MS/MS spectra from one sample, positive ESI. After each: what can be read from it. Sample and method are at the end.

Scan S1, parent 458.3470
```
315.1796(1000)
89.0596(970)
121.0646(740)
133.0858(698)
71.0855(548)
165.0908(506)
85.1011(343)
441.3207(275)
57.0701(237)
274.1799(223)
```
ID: Ion formula C25H48NO6+; adduct and structure open. Class: Benzene and substituted derivatives. Observed at 7.1 min.
Assigned peaks: m/z 57.0701 C4H9+ | m/z 71.0855 C5H11+ | m/z 85.1011 C6H13+ | m/z 121.0646 C8H9O+ | m/z 165.0908 C10H13O2+ | m/z 315.1796 C16H27O6+ | m/z 441.3207 C25H45O6+ (loss of NH3)

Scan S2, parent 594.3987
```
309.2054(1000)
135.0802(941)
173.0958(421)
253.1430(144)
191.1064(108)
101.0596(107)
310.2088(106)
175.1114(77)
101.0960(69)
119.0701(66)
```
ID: C33H56NO8+; most likely C33H52O8 as [M+NH4]+. No structure assigned. Class: Benzene and substituted derivatives. Observed at 7.1 min.
Assigned peaks: m/z 101.0596 C5H9O2+ | m/z 101.0960 C6H13O+ | m/z 119.0701 C5H11O3+ | m/z 135.0802 C9H11O+ | m/z 173.0958 C12H13O+ | m/z 175.1114 C12H15O+ | m/z 191.1064 C12H15O2+ | m/z 253.1430 C14H21O4+ | m/z 309.2054 C18H29O4+
Structure candidates for C33H52O8 [M+NH4]+, most likely first: CCCCOCCOCC(O)COc1ccc(C(C)(C)c2ccc(OCC(O)COCCOCCCC)cc2)cc1 (in silico), p=0.21 | other, p=0.79

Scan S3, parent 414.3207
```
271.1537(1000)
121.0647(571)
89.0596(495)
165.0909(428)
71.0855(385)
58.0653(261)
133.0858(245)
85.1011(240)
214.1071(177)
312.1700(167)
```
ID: Ion formula C23H44NO5+; adduct and structure open. Observed at 7.1 min.
Assigned peaks: m/z 71.0855 C5H11+ | m/z 85.1011 C6H13+ | m/z 121.0647 C8H9O+ | m/z 165.0909 C10H13O2+ | m/z 214.1071 C10H16NO4+ | m/z 271.1537 C14H23O5+

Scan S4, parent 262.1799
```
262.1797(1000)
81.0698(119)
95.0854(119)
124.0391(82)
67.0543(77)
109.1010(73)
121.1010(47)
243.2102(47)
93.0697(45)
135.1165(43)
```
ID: Ion formula C16H24NO2+; adduct and structure open. Observed at 7.2 min.
Assigned peaks: m/z 67.0543 C5H7+ | m/z 81.0698 C6H9+ | m/z 93.0697 C7H9+ | m/z 95.0854 C7H11+ | m/z 109.1010 C8H13+ | m/z 124.0391 C6H6NO2+ | m/z 135.1165 C10H15+ | m/z 262.1797 C16H24NO2+ precursor

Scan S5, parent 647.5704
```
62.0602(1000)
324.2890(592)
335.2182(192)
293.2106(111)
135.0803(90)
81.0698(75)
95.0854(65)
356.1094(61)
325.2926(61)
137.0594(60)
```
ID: Ion formula C40H75N2O4+; adduct and structure open. Observed at 7.2 min.
Assigned peaks: m/z 62.0602 C2H8NO+ | m/z 81.0698 C6H9+ | m/z 95.0854 C7H11+ | m/z 135.0803 C9H11O+ | m/z 137.0594 C8H9O2+ | m/z 293.2106 C18H29O3+ | m/z 324.2890 C20H38NO2+

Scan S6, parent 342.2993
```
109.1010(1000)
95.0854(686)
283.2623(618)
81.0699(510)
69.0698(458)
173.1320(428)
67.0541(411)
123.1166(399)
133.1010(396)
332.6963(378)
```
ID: Tentative composition C20H40NO3+. Observed at 7.2 min.
Assigned peaks: m/z 67.0541 C5H7+ | m/z 69.0698 C5H9+ | m/z 81.0699 C6H9+ | m/z 95.0854 C7H11+ | m/z 109.1010 C8H13+ | m/z 123.1166 C9H15+ | m/z 133.1010 C10H13+ | m/z 173.1320 C13H17+ | m/z 283.2623 C18H35O2+ (loss of C2H5NO)

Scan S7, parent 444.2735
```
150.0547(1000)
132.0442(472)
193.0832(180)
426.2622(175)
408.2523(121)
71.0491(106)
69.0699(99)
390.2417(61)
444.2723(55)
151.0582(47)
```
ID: Ion formula C26H38NO5+; adduct and structure open. Observed at 7.2 min.
Assigned peaks: m/z 69.0699 C5H9+ | m/z 71.0491 C4H7O+ | m/z 132.0442 C8H6NO+ | m/z 150.0547 C8H8NO2+ | m/z 390.2417 C26H32NO2+ (loss of 3 H2O) | m/z 408.2523 C26H34NO3+ (loss of 2 H2O) | m/z 426.2622 C26H36NO4+ (loss of H2O) | m/z 444.2723 C26H38NO5+ precursor

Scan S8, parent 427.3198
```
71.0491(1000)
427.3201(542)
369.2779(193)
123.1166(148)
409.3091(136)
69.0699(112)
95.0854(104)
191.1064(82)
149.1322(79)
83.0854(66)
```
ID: Ion formula C28H43O3+; adduct and structure open. Observed at 7.3 min.
Assigned peaks: m/z 69.0699 C5H9+ | m/z 71.0491 C4H7O+ | m/z 83.0854 C6H11+ | m/z 95.0854 C7H11+ | m/z 123.1166 C9H15+ | m/z 149.1322 C11H17+ | m/z 191.1064 C12H15O2+ | m/z 369.2779 C25H37O2+ (loss of C3H6O) | m/z 409.3091 C28H41O2+ (loss of H2O) | m/z 427.3201 C28H43O3+ precursor

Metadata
Source: Alternaria
MS platform: Q Exactive
Study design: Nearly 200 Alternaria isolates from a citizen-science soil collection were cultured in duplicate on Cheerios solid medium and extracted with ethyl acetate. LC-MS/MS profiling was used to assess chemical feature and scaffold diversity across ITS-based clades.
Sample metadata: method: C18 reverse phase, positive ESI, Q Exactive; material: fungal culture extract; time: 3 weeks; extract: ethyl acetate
Dataset: Chemical and Genetic Fungal Diversity
Tags: LCMS, ALTERNARIA
